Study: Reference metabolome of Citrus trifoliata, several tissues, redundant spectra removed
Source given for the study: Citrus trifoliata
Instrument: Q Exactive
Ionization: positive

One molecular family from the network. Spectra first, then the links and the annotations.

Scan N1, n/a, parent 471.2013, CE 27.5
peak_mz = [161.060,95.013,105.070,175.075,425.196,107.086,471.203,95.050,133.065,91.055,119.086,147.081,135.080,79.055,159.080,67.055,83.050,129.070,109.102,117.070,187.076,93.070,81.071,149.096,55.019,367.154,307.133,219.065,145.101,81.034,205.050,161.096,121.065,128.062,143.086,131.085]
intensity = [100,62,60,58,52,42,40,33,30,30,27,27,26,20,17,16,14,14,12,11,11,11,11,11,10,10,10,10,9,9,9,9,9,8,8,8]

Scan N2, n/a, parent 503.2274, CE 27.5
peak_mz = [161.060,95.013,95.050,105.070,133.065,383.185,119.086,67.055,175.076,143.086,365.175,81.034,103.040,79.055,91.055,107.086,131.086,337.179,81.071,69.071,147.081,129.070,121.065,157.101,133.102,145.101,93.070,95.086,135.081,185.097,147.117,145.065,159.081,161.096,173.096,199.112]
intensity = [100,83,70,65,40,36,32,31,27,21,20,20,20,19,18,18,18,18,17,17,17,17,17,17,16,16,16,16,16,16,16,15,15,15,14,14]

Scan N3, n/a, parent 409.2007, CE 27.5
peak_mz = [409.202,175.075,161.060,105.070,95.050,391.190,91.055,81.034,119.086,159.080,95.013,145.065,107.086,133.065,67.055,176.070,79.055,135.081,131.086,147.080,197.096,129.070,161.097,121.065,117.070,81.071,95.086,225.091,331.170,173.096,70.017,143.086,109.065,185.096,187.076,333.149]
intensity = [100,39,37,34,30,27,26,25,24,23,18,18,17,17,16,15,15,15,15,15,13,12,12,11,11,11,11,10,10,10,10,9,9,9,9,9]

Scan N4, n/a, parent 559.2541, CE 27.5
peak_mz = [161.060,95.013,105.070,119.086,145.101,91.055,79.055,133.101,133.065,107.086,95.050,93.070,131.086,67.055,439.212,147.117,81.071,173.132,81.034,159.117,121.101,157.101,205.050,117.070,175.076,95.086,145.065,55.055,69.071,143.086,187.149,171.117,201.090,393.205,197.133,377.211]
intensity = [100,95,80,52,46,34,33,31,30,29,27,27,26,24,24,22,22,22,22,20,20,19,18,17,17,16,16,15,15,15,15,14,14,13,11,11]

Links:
N1 to N2: +32.026, +CH4O
N3 to N1: +62.001, +CH2O3
N2 to N4: +56.027, +C3H4O

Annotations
N1: C26H30O8, [M+H]+: Limonin or an isomer (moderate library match). c1cc(C2OC(=O)C3OC34C2(C)CCC2C35COC(=O)CC3OC(C)(C)C5CC(=O)C24C)co1. Class: Prenol lipids.
N2: Ion C27H35O9+, likely [M+H]+ of C27H34O9; structure open.
N3: Ion formula C25H29O5+; adduct and structure open.
N4: Ion C30H39O10+, likely [M+H]+ of C30H38O10; structure open. Class: Prenol lipids. (p = 0.91)
